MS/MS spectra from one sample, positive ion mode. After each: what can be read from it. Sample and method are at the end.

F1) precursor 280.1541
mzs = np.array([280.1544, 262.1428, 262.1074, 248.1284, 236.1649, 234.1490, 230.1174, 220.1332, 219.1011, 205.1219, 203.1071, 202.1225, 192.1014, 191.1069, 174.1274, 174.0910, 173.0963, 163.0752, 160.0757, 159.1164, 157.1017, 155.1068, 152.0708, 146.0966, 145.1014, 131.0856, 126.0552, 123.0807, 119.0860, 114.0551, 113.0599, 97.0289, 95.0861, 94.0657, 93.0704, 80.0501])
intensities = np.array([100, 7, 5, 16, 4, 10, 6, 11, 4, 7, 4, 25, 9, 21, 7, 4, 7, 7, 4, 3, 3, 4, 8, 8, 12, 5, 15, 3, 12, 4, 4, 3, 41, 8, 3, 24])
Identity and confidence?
Ion formula C15H22NO4+; adduct and structure open. May be an in-source fragment. Elutes at 5.7 min.
Peak formulas, by exact mass: 280.1544 C15H22NO4+ (precursor); 248.1284 C14H18NO3+ (CH4O lost); 236.1649 C14H22NO2+ (CO2 lost); 234.1490 C14H20NO2+ (CH2O2 lost); 230.1174 C14H16NO2+ (CH6O2 lost); 220.1332 C13H18NO2+ (C2H4O2 lost); 203.1071 C13H15O2+ (C2H7NO2 lost); 202.1225 C13H16NO+ (C2H6O3 lost); 191.1069 C12H15O2+ (C3H7NO2 lost); 174.1274 C12H16N+ (C3H6O4 lost); 174.0910 C11H12NO+ (C4H10O3 lost); 173.0963 C12H13O+ (C3H9NO3 lost); 163.0752 C10H11O2+ (C5H11NO2 lost); 160.0757 C10H10NO+ (C5H12O3 lost); 159.1164 C12H15+ (C3H7NO4 lost); 157.1017 C12H13+ (C3H9NO4 lost); 155.1068 C9H15O2+ (C6H7NO2 lost); 152.0708 C8H10NO2+ (C7H12O2 lost); 146.0966 C10H12N+ (C5H10O4 lost); 131.0856 C10H11+ (C5H11NO4 lost); 126.0552 C6H8NO2+ (C9H14O2 lost); 123.0807 C8H11O+ (C7H11NO3 lost); 119.0860 C9H11+ (C6H11NO4 lost); 114.0551 C5H8NO2+ (C10H14O2 lost); 113.0599 C6H9O2+ (C9H13NO2 lost); 97.0289 C5H5O2+ (C10H17NO2 lost); 95.0861 C7H11+ (C8H11NO4 lost); 94.0657 C6H8N+ (C9H14O4 lost); 93.0704 C7H9+ (C8H13NO4 lost); 80.0501 C5H6N+

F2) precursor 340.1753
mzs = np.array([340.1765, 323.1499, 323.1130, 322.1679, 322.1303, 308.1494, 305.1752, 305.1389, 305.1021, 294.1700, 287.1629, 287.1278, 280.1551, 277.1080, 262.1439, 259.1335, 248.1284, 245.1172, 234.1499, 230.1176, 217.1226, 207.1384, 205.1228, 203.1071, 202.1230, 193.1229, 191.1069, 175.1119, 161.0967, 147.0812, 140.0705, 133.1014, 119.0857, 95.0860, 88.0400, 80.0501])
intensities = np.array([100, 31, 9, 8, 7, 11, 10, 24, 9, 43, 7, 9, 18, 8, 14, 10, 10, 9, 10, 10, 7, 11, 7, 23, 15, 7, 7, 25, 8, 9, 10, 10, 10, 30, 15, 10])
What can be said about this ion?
Ion formula C17H26NO6+; adduct and structure open. Elutes at 5.8 min.
Peak formulas, by exact mass: 340.1765 C17H26NO6+ (precursor); 323.1499 C17H23O6+ (NH3 lost); 308.1494 C16H22NO5+ (CH4O lost); 305.1389 C17H21O5+ (H2O + NH3 lost); 294.1700 C16H24NO4+ (CH2O2 lost); 287.1278 C17H19O4+ (2 H2O + NH3 lost); 280.1551 C15H22NO4+ (C2H4O2 lost); 277.1080 C15H17O5+ (C2H9NO lost); 262.1439 C15H20NO3+ (C2H6O3 lost); 259.1335 C16H19O3+ (CH7NO3 lost); 248.1284 C14H18NO3+ (C3H8O3 lost); 245.1172 C15H17O3+ (C2H9NO3 lost); 234.1499 C14H20NO2+ (C3H6O4 lost); 230.1176 C14H16NO2+ (C3H10O4 lost); 217.1226 C14H17O2+ (C3H9NO4 lost); 207.1384 C13H19O2+ (C4H7NO4 lost); 205.1228 C13H17O2+ (C4H9NO4 lost); 203.1071 C13H15O2+ (C4H11NO4 lost); 202.1230 C13H16NO+ (C4H10O5 lost); 193.1229 C12H17O2+ (C5H9NO4 lost); 191.1069 C12H15O2+ (C5H11NO4 lost); 175.1119 C12H15O+ (C5H11NO5 lost); 161.0967 C11H13O+ (C6H13NO5 lost); 147.0812 C10H11O+ (C7H15NO5 lost); 140.0705 C7H10NO2+; 119.0857 C9H11+; 95.0860 C7H11+; 88.0400 C3H6NO2+; 80.0501 C5H6N+

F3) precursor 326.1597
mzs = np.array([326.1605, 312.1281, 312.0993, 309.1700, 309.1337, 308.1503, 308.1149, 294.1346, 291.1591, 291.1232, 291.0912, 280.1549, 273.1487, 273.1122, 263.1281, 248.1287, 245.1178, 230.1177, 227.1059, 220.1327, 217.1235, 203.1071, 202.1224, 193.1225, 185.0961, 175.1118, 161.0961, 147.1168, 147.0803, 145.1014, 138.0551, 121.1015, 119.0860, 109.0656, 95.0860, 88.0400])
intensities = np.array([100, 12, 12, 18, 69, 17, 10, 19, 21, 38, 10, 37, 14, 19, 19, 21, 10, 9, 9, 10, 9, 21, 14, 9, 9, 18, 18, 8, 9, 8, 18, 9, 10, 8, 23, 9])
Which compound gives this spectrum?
Ion formula C16H24NO6+; adduct and structure open. Class: Carboxylic acids and derivatives. Elutes at 6.0 min.
Peak formulas, by exact mass: 326.1605 C16H24NO6+ (precursor); 309.1337 C16H21O6+ (NH3 lost); 308.1503 C16H22NO5+ (H2O lost); 294.1346 C15H20NO5+ (CH4O lost); 291.1232 C16H19O5+ (H2O + NH3 lost); 280.1549 C15H22NO4+ (CH2O2 lost); 273.1122 C16H17O4+ (2 H2O + NH3 lost); 263.1281 C15H19O4+ (CH5NO2 lost); 248.1287 C14H18NO3+ (C2H6O3 lost); 245.1178 C15H17O3+ (CH7NO3 lost); 230.1177 C14H16NO2+ (C2H8O4 lost); 217.1235 C14H17O2+ (C2H7NO4 lost); 203.1071 C13H15O2+ (C3H9NO4 lost); 202.1224 C13H16NO+ (C3H8O5 lost); 193.1225 C12H17O2+ (C4H7NO4 lost); 185.0961 C13H13O+ (C3H11NO5 lost); 175.1118 C12H15O+ (C4H9NO5 lost); 161.0961 C11H13O+ (C5H11NO5 lost); 147.1168 C11H15+ (C5H9NO6 lost); 147.0803 C10H11O+ (C6H13NO5 lost); 138.0551 C7H8NO2+ (C9H16O4 lost); 119.0860 C9H11+; 109.0656 C7H9O+; 95.0860 C7H11+; 88.0400 C3H6NO2+

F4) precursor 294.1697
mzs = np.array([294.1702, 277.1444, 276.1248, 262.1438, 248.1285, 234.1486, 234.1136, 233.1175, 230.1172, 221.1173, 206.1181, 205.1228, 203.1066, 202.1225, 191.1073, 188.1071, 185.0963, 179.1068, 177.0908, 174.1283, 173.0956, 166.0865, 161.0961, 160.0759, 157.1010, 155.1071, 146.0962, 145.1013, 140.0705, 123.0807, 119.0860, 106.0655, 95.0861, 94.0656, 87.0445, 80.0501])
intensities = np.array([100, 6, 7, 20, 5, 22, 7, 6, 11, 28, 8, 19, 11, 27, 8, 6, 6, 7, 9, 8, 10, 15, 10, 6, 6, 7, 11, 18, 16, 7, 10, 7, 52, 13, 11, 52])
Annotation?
Ion formula C16H24NO4+; adduct and structure open. Elutes at 6.3 min.
Peak formulas, by exact mass: 294.1702 C16H24NO4+ (precursor); 277.1444 C16H21O4+ (NH3 lost); 262.1438 C15H20NO3+ (CH4O lost); 248.1285 C14H18NO3+ (C2H6O lost); 234.1136 C13H16NO3+ (C3H8O lost); 233.1175 C14H17O3+ (C2H7NO lost); 221.1173 C13H17O3+ (C3H7NO lost); 206.1181 C12H16NO2+ (C4H8O2 lost); 205.1228 C13H17O2+ (C3H7NO2 lost); 203.1066 C13H15O2+ (C3H9NO2 lost); 202.1225 C13H16NO+ (C3H8O3 lost); 191.1073 C12H15O2+ (C4H9NO2 lost); 188.1071 C12H14NO+ (C4H10O3 lost); 185.0963 C13H13O+ (C3H11NO3 lost); 179.1068 C11H15O2+ (C5H9NO2 lost); 177.0908 C11H13O2+ (C5H11NO2 lost); 174.1283 C12H16N+ (C4H8O4 lost); 166.0865 C9H12NO2+ (C7H12O2 lost); 161.0961 C11H13O+ (C5H11NO3 lost); 160.0759 C10H10NO+ (C6H14O3 lost); 157.1010 C12H13+ (C4H11NO4 lost); 155.1071 C9H15O2+ (C7H9NO2 lost); 146.0962 C10H12N+ (C6H12O4 lost); 140.0705 C7H10NO2+ (C9H14O2 lost); 123.0807 C8H11O+ (C8H13NO3 lost); 119.0860 C9H11+ (C7H13NO4 lost); 106.0655 C7H8N+ (C9H16O4 lost); 95.0861 C7H11+ (C9H13NO4 lost); 94.0656 C6H8N+; 87.0445 C4H7O2+; 80.0501 C5H6N+

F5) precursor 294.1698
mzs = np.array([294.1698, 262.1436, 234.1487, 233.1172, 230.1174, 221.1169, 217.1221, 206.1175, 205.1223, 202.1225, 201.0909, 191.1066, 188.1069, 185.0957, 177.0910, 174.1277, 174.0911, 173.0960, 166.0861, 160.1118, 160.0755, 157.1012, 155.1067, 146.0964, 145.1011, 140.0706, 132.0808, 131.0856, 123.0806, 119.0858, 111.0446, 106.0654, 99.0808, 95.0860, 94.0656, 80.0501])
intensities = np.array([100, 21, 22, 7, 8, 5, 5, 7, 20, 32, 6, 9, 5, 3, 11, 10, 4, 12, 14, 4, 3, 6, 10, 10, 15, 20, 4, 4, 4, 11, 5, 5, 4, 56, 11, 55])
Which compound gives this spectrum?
Ion formula C16H24NO4+; adduct and structure open. Elutes at 6.4 min.
Peak formulas, by exact mass: 294.1698 C16H24NO4+ (precursor); 262.1436 C15H20NO3+ (CH4O lost); 234.1487 C14H20NO2+ (C2H4O2 lost); 233.1172 C14H17O3+ (C2H7NO lost); 230.1174 C14H16NO2+ (C2H8O2 lost); 217.1221 C14H17O2+ (C2H7NO2 lost); 206.1175 C12H16NO2+ (C4H8O2 lost); 205.1223 C13H17O2+ (C3H7NO2 lost); 202.1225 C13H16NO+ (C3H8O3 lost); 201.0909 C13H13O2+ (C3H11NO2 lost); 191.1066 C12H15O2+ (C4H9NO2 lost); 188.1069 C12H14NO+ (C4H10O3 lost); 185.0957 C13H13O+ (C3H11NO3 lost); 177.0910 C11H13O2+ (C5H11NO2 lost); 174.1277 C12H16N+ (C4H8O4 lost); 174.0911 C11H12NO+ (C5H12O3 lost); 173.0960 C12H13O+ (C4H11NO3 lost); 166.0861 C9H12NO2+ (C7H12O2 lost); 160.1118 C11H14N+ (C5H10O4 lost); 160.0755 C10H10NO+ (C6H14O3 lost); 157.1012 C12H13+ (C4H11NO4 lost); 155.1067 C9H15O2+ (C7H9NO2 lost); 146.0964 C10H12N+ (C6H12O4 lost); 140.0706 C7H10NO2+ (C9H14O2 lost); 132.0808 C9H10N+ (C7H14O4 lost); 131.0856 C10H11+ (C6H13NO4 lost); 123.0806 C8H11O+ (C8H13NO3 lost); 119.0858 C9H11+ (C7H13NO4 lost); 111.0446 C6H7O2+ (C10H17NO2 lost); 106.0654 C7H8N+ (C9H16O4 lost); 99.0808 C6H11O+ (C10H13NO3 lost); 95.0860 C7H11+ (C9H13NO4 lost); 94.0656 C6H8N+; 80.0501 C5H6N+

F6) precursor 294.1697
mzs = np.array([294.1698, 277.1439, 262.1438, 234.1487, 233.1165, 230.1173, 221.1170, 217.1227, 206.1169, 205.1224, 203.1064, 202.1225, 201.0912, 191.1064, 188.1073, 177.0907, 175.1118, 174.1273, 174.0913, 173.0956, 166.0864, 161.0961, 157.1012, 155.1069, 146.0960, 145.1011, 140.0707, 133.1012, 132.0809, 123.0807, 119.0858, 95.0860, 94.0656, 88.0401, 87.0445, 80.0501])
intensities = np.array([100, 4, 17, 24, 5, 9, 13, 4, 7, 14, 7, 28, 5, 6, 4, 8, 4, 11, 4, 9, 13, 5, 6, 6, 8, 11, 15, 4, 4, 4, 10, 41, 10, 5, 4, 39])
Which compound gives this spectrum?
Ion formula C16H24NO4+; adduct and structure open. Elutes at 6.5 min.
Peak formulas, by exact mass: 294.1698 C16H24NO4+ (precursor); 277.1439 C16H21O4+ (NH3 lost); 262.1438 C15H20NO3+ (CH4O lost); 234.1487 C14H20NO2+ (C2H4O2 lost); 230.1173 C14H16NO2+ (C2H8O2 lost); 221.1170 C13H17O3+ (C3H7NO lost); 217.1227 C14H17O2+ (C2H7NO2 lost); 205.1224 C13H17O2+ (C3H7NO2 lost); 203.1064 C13H15O2+ (C3H9NO2 lost); 202.1225 C13H16NO+ (C3H8O3 lost); 201.0912 C13H13O2+ (C3H11NO2 lost); 191.1064 C12H15O2+ (C4H9NO2 lost); 188.1073 C12H14NO+ (C4H10O3 lost); 177.0907 C11H13O2+ (C5H11NO2 lost); 175.1118 C12H15O+ (C4H9NO3 lost); 174.1273 C12H16N+ (C4H8O4 lost); 174.0913 C11H12NO+ (C5H12O3 lost); 166.0864 C9H12NO2+ (C7H12O2 lost); 161.0961 C11H13O+ (C5H11NO3 lost); 157.1012 C12H13+ (C4H11NO4 lost); 155.1069 C9H15O2+ (C7H9NO2 lost); 146.0960 C10H12N+ (C6H12O4 lost); 140.0707 C7H10NO2+ (C9H14O2 lost); 132.0809 C9H10N+ (C7H14O4 lost); 123.0807 C8H11O+ (C8H13NO3 lost); 119.0858 C9H11+ (C7H13NO4 lost); 95.0860 C7H11+ (C9H13NO4 lost); 94.0656 C6H8N+; 88.0401 C3H6NO2+; 87.0445 C4H7O2+; 80.0501 C5H6N+

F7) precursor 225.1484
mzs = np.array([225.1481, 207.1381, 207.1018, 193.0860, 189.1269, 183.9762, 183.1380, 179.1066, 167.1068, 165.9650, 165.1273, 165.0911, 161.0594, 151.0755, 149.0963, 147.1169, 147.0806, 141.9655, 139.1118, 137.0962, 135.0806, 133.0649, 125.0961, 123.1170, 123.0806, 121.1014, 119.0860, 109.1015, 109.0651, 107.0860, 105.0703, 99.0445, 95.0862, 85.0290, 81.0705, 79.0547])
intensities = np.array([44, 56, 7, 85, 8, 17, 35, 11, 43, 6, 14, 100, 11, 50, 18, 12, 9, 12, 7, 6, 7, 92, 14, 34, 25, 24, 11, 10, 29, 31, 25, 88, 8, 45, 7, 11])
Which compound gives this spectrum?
Ion formula C13H21O3+; adduct and structure open. Elutes at 6.5 min.
Peak formulas, by exact mass: 225.1481 C13H21O3+ (precursor); 207.1381 C13H19O2+ (H2O lost); 183.1380 C11H19O2+ (C2H2O lost); 179.1066 C11H15O2+ (C2H6O lost); 167.1068 C10H15O2+ (C3H6O lost); 165.1273 C11H17O+ (C2H4O2 lost); 165.0911 C10H13O2+ (C3H8O lost); 151.0755 C9H11O2+ (C4H10O lost); 149.0963 C10H13O+ (C3H8O2 lost); 147.1169 C11H15+ (C2H6O3 lost); 147.0806 C10H11O+ (C3H10O2 lost); 139.1118 C9H15O+ (C4H6O2 lost); 137.0962 C9H13O+ (C4H8O2 lost); 135.0806 C9H11O+ (C4H10O2 lost); 125.0961 C8H13O+ (C5H8O2 lost); 123.1170 C9H15+ (C4H6O3 lost); 123.0806 C8H11O+ (C5H10O2 lost); 119.0860 C9H11+ (C4H10O3 lost); 109.1015 C8H13+ (C5H8O3 lost); 109.0651 C7H9O+ (C6H12O2 lost); 107.0860 C8H11+ (C5H10O3 lost); 105.0703 C8H9+ (C5H12O3 lost); 99.0445 C5H7O2+ (C8H14O lost); 95.0862 C7H11+ (C6H10O3 lost); 85.0290 C4H5O2+ (C9H16O lost); 81.0705 C6H9+ (C7H12O3 lost); 79.0547 C6H7+ (C7H14O3 lost)

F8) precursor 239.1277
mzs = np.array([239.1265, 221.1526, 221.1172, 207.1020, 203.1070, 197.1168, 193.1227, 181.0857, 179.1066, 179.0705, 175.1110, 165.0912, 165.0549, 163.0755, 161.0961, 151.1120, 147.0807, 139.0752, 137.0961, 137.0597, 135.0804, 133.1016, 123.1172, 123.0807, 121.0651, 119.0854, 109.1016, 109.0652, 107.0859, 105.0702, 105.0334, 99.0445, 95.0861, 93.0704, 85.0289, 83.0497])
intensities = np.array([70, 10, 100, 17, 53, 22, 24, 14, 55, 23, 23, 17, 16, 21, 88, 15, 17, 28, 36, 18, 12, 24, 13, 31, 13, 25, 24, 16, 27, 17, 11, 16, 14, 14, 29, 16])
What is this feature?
Unassigned. Elutes at 6.6 min.

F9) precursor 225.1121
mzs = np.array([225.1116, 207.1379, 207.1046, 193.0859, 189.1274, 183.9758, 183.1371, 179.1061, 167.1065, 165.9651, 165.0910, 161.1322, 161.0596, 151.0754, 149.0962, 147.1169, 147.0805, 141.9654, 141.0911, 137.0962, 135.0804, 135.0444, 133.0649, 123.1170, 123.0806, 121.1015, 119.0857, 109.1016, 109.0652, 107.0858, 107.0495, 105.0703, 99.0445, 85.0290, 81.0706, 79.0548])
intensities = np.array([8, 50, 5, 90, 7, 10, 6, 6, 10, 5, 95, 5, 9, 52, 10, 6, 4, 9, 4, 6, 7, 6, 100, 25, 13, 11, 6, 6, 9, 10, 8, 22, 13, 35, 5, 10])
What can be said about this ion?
Ion formula C12H17O4+; adduct and structure open. Elutes at 6.7 min.
Peak formulas, by exact mass: 225.1116 C12H17O4+ (precursor); 193.0859 C11H13O3+ (CH4O lost); 167.1065 C10H15O2+ (C2H2O2 lost); 165.0910 C10H13O2+ (C2H4O2 lost); 161.0596 C10H9O2+ (C2H8O2 lost); 151.0754 C9H11O2+ (C3H6O2 lost); 149.0962 C10H13O+ (C2H4O3 lost); 147.1169 C11H15+ (CH2O4 lost); 147.0805 C10H11O+ (C2H6O3 lost); 141.0911 C8H13O2+ (C4H4O2 lost); 137.0962 C9H13O+ (C3H4O3 lost); 135.0804 C9H11O+ (C3H6O3 lost); 135.0444 C8H7O2+ (C4H10O2 lost); 133.0649 C9H9O+ (C3H8O3 lost); 123.1170 C9H15+ (C3H2O4 lost); 123.0806 C8H11O+ (C4H6O3 lost); 119.0857 C9H11+ (C3H6O4 lost); 109.1016 C8H13+ (C4H4O4 lost); 109.0652 C7H9O+ (C5H8O3 lost); 107.0858 C8H11+ (C4H6O4 lost); 107.0495 C7H7O+ (C5H10O3 lost); 105.0703 C8H9+ (C4H8O4 lost); 99.0445 C5H7O2+ (C7H10O2 lost); 85.0290 C4H5O2+ (C8H12O2 lost); 81.0706 C6H9+ (C6H8O4 lost); 79.0548 C6H7+ (C6H10O4 lost)

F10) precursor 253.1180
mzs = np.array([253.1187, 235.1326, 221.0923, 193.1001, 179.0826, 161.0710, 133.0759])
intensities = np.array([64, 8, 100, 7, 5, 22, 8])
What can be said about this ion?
Likely formula C12H16N2O4 ([M+H]+, ion C12H17N2O4+). Elutes at 6.9 min.
Peak formulas, by exact mass: 253.1187 C12H17N2O4+ (precursor); 221.0923 C11H13N2O3+ (CH4O lost); 179.0826 C9H11N2O2+ (C3H6O2 lost); 161.0710 C9H9N2O+ (C3H8O3 lost); 133.0759 C8H9N2+ (C4H8O4 lost)

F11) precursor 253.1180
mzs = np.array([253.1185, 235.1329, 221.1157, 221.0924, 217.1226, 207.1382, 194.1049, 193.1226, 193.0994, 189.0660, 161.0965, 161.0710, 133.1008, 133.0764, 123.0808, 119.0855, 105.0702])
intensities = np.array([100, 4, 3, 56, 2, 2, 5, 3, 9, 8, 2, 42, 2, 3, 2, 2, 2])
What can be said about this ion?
Likely formula C12H16N2O4 ([M+H]+, ion C12H17N2O4+). Elutes at 7.1 min.
Ranked candidates for C12H16N2O4 [M+H]+: 11% methyl 3-[5-(3-methoxy-3-oxopropyl)pyrazin-2-yl]propanoate, COC(=O)CCc1cnc(CCC(=O)OC)cn1; 89% not listed
Peak formulas, by exact mass: 253.1185 C12H17N2O4+ (precursor); 221.0924 C11H13N2O3+ (CH4O lost); 189.0660 C10H9N2O2+ (C2H8O2 lost); 161.0965 C11H13O+ (CH4N2O3 lost); 161.0710 C9H9N2O+ (C3H8O3 lost); 133.0764 C8H9N2+ (C4H8O4 lost); 123.0808 C8H11O+ (C4H6N2O3 lost); 119.0855 C9H11+ (C3H6N2O4 lost); 105.0702 C8H9+ (C4H8N2O4 lost)

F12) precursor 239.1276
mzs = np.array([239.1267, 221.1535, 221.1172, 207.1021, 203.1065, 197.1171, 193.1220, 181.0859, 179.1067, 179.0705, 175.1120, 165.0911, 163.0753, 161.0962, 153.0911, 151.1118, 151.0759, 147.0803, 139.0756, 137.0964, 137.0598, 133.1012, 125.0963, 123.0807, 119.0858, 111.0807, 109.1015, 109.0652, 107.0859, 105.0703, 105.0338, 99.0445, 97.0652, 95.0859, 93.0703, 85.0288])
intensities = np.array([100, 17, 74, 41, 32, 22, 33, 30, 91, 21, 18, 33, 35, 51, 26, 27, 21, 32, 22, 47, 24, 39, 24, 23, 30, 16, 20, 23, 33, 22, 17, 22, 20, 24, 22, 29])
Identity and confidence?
Unassigned. Elutes at 7.1 min.

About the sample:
Source given for the study: environmental samples
Instrument: Q Exactive
Study design: Surface seawater dissolved organic matter extracts from the California Current Ecosystem were analysed by native electrospray mass spectrometry. Extracts were measured with and without addition of a metal mix to study metal-binding functional metabolomics.
Preparation in this study: Solid-phase extracted (PPL) seawater DOM; native spray infusion with or without metal mix (Fe) addition; Q Exactive.
Method: native electrospray, Q Exactive
Material: surface seawater DOM (PPL extract)
Setting: California Current Ecosystem surface seawater
Treatment: metal mix added
Dataset: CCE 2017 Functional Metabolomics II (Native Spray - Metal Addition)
Tags: DOM, Native ESI, Functional Metabolomics
